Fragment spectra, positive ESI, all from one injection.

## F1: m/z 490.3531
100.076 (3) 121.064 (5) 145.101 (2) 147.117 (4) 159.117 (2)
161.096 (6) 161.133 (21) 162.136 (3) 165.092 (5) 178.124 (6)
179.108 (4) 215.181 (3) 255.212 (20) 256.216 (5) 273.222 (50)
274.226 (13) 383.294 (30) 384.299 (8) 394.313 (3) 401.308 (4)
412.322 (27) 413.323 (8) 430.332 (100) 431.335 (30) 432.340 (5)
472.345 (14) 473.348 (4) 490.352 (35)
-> Likely formula C29H47NO5 ([M+H]+, ion C29H48NO5+). tR 4.7 min.
Candidates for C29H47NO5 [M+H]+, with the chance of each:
- 15% CC(=O)OC1CC(CO)CNC12OC1CC3C4CCC5CC(O)CCC5(C)C4CCC3(C)C1C2C (in silico)
- 3% CC(=O)OC1CCC2(C)C(CCC3C2CCC2(C)C3CC3OC4(NCC(CO)CC4O)C(C)C32)C1 (in silico)
- 82% none of these

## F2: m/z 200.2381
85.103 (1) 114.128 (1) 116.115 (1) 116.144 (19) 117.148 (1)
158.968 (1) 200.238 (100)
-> Assigned ions: 116.144 C7H18N+, 114.128 C7H16N+. The ion is C13H30N+. Class: Organonitrogen compounds. tR 4.6 min.

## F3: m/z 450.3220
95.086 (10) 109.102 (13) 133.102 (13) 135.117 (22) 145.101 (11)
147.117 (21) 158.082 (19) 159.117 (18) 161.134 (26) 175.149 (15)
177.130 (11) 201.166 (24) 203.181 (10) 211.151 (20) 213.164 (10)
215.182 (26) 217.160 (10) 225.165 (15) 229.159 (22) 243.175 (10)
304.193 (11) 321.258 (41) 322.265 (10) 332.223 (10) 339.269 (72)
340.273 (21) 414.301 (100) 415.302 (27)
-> glycodeoxycholic acid, C26H43NO5, [M+H]+, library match (level 2). SMILES C12CCC3C(CC(O)C4(C)C(C(C)CCC(=O)NCC(=O)O)CCC34)C1(C)CCC(O)C2. tR 5.3 min.

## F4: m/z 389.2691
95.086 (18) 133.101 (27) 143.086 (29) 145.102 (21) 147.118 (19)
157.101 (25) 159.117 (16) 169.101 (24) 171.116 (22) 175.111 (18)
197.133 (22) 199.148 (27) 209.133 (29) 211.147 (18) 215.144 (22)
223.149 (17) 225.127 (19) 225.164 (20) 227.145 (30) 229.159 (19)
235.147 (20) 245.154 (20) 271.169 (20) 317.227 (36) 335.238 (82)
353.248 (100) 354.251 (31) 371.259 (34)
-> Peaks explained: 371.259 C24H35O3+, 353.248 C24H33O2+, 335.238 C24H31O+, 317.227 C24H29+, 227.145 C16H19O+, 143.086 C11H11+. The ion is C24H37O4+. Class: Steroids and steroid derivatives. tR 4.8 min.

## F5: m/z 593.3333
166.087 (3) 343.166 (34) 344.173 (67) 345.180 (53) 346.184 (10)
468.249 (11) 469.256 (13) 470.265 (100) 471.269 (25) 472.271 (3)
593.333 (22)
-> Assigned ions: 470.265 C26H36N3O5+, 345.180 C19H25N2O4+, 343.166 C19H23N2O4+. Likely formula C33H44N4O6 ([M+H]+, ion C33H45N4O6+). tR 4.1 min.
Candidates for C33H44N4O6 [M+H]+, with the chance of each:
- 49% Urobilinogen, CCC1=C(C)C(Cc2[nH]c(Cc3[nH]c(CC4NC(=O)C(C)=C4CC)c(C)c3CCC(=O)O)c(CCC(=O)O)c2C)NC1=O
- 3% CCC1=C(C)C(Cc2[nH]c(Cc3[nH]c(CC4NC(=O)C(CC)=C4C)c(C)c3CCC(=O)O)c(CCC(=O)O)c2C)NC1=O
- 3% CCC=C(C)C(Cc1[nH]c(C=C2N=C(CC3NC(=O)C(C)=C3CC)C(C)=C2CCC(=O)O)c(CCC(=O)O)c1C)NC=O
- 45% none of these

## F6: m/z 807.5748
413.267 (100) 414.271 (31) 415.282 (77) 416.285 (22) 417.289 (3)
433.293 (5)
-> Peaks explained: 415.282 C24H40NaO4+, 413.267 C24H38NaO4+. The ion is C48H80NaO8+. tR 5.9 min.

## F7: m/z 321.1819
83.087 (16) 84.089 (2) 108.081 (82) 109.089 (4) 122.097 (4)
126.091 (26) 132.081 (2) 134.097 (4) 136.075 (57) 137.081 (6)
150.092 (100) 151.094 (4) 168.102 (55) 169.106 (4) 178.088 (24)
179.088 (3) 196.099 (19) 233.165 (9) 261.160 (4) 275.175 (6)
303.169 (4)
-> Peaks explained: 178.088 C10H12NO2+, 168.102 C9H14NO2+, 150.092 C9H12NO+, 136.075 C8H10NO+, 126.091 C7H12NO+, 108.081 C7H10N+. Likely formula C17H24N2O4 ([M+H]+, ion C17H25N2O4+). tR 3.9 min.

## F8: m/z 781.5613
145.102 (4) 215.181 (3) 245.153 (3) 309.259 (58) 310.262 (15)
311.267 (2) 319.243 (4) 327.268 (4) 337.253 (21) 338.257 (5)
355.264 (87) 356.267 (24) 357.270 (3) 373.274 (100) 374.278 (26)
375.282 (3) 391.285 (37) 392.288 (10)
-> Fragment formulas: 373.274 C24H37O3+, 355.264 C24H35O2+, 309.259 C23H33+. The ion is C48H77O8+. tR 5.6 min.

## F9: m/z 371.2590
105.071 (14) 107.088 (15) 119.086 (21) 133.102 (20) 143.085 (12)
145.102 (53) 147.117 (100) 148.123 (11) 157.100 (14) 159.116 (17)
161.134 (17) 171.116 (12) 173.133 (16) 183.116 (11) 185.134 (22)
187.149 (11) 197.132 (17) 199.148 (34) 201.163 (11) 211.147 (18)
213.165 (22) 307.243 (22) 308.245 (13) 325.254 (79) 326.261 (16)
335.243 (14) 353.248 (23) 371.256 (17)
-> Peaks explained: 325.254 C23H33O+, 199.148 C15H19+, 147.117 C11H15+, 145.102 C11H13+. The ion is C24H35O3+. tR 5.7 min.

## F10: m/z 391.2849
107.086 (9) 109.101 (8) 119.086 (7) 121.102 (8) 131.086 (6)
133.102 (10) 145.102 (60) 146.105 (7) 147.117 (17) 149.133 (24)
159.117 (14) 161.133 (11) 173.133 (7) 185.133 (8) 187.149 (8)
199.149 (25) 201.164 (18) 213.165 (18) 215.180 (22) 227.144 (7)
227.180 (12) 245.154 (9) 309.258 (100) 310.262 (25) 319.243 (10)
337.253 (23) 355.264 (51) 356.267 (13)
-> [M+H]+, C24H38O4, CC(CCC(=O)O)C1CCC2C3CCC4CC(O)CCC4(C)C3CC(=O)C12C, 12-Ketolithocholic acid [level 2]. tR 5.6 min.

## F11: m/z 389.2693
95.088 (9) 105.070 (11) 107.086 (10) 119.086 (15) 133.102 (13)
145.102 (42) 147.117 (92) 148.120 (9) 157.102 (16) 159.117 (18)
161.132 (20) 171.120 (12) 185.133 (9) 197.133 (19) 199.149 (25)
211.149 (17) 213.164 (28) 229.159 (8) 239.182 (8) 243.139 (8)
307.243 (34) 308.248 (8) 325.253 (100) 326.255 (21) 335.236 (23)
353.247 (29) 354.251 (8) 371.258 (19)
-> The ion is C24H37O4+. tR 5.7 min.

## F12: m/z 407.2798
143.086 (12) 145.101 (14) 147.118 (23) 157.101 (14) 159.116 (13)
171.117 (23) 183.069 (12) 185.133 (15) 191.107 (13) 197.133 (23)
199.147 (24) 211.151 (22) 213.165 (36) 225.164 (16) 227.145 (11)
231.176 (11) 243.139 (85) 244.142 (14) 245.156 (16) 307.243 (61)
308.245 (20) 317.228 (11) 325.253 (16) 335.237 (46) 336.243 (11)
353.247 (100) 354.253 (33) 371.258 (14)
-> Fragments: 353.247 C24H33O2+, 335.237 C24H31O+, 307.243 C23H31+, 213.165 C16H21+. Level 2: 3-alpha-7-beta-12-keto | C24H38O5 | [M+H]+ | C1(=O)CC2C(C(O)CC3CC(O)CCC32C)C2CCC(C(C)CCC(=O)O)C12C. tR 4.9 min.

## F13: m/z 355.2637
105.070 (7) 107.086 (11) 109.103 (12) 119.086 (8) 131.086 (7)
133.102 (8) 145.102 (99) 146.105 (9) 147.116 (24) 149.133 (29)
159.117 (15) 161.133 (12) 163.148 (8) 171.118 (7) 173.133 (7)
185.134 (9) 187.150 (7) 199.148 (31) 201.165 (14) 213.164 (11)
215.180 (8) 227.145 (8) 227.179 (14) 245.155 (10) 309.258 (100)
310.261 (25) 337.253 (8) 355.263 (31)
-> Main product ions: 309.258 C23H33+, 199.148 C15H19+, 145.102 C11H13+. The ion is C24H35O2+. Class: Steroids and steroid derivatives. May be an in-source fragment. tR 5.6 min.

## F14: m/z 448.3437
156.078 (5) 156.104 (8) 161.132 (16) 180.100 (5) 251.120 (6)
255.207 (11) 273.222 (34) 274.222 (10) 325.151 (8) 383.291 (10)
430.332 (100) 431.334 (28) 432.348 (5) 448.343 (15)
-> Peaks explained: 430.332 C27H44NO3+, 273.222 C19H29O+, 161.132 C12H17+. The ion is C27H46NO4+. tR 4.2 min.

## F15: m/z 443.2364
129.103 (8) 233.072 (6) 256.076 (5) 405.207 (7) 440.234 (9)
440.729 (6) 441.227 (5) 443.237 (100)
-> Unassigned. tR 3.6 min.

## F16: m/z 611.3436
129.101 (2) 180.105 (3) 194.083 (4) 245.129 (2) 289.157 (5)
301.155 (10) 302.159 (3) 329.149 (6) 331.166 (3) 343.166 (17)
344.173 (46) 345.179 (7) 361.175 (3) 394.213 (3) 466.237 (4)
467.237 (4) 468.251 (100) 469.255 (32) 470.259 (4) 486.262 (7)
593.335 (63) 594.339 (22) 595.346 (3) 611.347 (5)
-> Peaks explained: 593.335 C33H45N4O6+, 486.262 C26H36N3O6+, 468.251 C26H34N3O5+, 344.173 C16H26NO7+, 343.166 C19H23N2O4+, 301.155 C17H21N2O3+. Likely formula C33H46N4O7 ([M+H]+, ion C33H47N4O7+). tR 3.9 min.
Candidates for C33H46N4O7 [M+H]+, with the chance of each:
- 6% CCC1C(C=C2NC(Cc3[nH]c(CC4NC(=O)C(C(C)O)=C4C)c(C)c3CCC(=O)O)=C(CCC(=O)O)C2C)NC(=O)C1C
- 6% CC=C1C(O)NC(Cc2[nH]c(C=c3[nH]c(=C(O)C4NC(=O)C(C)C4CC)c(C)c3CCC(=O)O)c(CCC(=O)O)c2C)C1C
- 88% none of these

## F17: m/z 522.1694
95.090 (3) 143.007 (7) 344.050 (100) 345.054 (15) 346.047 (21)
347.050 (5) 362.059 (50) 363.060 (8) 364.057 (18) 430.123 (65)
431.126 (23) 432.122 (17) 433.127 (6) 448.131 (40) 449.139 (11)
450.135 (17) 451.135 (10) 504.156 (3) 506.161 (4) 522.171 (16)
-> Unassigned. tR 5.2 min.

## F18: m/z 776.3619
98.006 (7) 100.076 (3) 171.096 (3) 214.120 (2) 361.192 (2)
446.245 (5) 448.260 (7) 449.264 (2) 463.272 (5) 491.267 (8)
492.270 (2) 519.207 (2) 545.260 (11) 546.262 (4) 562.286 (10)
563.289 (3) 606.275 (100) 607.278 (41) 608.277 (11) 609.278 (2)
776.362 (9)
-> [M+H]+ of C40H53N7O5S2: Cobicistat, CC(C)c1nc(CN(C)C(=O)NC(CCN2CCOCC2)C(=O)NC(CCC(Cc2ccccc2)NC(=O)OCc2cncs2)Cc2ccccc2)cs1. tR 5.2 min.
Candidates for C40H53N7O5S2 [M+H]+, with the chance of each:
- 93% Cobicistat, CC(C)c1nc(CN(C)C(=O)NC(CCN2CCOCC2)C(=O)NC(CCC(Cc2ccccc2)NC(=O)OCc2cncs2)Cc2ccccc2)cs1
- 7% none of these

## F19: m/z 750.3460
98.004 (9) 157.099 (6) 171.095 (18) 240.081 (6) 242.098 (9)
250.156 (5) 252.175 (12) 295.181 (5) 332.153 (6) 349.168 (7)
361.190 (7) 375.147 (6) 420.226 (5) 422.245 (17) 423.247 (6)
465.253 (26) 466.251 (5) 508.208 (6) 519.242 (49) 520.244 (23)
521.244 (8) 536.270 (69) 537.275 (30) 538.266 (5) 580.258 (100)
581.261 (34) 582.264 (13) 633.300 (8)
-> Fragments: 250.156 C13H20N3O2+, 171.095 C8H15N2S+. Likely formula C38H51N7O5S2 ([M+H]+, ion C38H52N7O5S2+). Class: Carboxylic acids and derivatives. tR 5.1 min.
Candidates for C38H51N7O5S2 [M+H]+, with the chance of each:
- 47% CC(C)c1nc(CN(C)C(=O)NC(CCNCCO)C(=O)NC(CCC(Cc2ccccc2)NC(=O)OCc2cncs2)Cc2ccccc2)cs1
- 53% none of these

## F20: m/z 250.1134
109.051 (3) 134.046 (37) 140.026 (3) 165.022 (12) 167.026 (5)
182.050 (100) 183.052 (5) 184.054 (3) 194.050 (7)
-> Peaks explained: 194.050 C7H8N5S+, 182.050 C6H8N5S+, 134.046 C5H4N5+. Likely formula C11H15N5S ([M+H]+, ion C11H16N5S+). tR 4.4 min.
Candidates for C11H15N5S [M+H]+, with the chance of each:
- 34% N-(3-methylbut-2-enyl)-2-methylsulfanyl-7H-purin-6-amine, CSc1nc(NCC=C(C)C)c2[nH]cnc2n1
- 66% none of these

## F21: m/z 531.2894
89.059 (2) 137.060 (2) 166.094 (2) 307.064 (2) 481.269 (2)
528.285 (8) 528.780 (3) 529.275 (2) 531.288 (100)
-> Not annotated. tR 3.8 min.

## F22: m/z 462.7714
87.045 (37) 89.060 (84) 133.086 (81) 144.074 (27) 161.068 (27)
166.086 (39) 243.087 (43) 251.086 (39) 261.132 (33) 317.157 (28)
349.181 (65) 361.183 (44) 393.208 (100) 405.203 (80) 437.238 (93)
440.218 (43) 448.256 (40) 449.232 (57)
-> Unassigned. tR 3.6 min.

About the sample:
Species: Homo sapiens
Mass spectrometer: maXis
Preparation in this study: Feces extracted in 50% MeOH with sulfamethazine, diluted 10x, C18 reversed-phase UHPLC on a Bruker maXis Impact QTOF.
Treatment: no buffer
Extract: 50% methanol
Method: C18 RP-UHPLC, Bruker maXis Impact
Clinical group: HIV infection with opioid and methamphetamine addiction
Material: feces
Title: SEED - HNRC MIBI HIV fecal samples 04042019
Keywords: CMI, SEED, HIV, fecal, Human
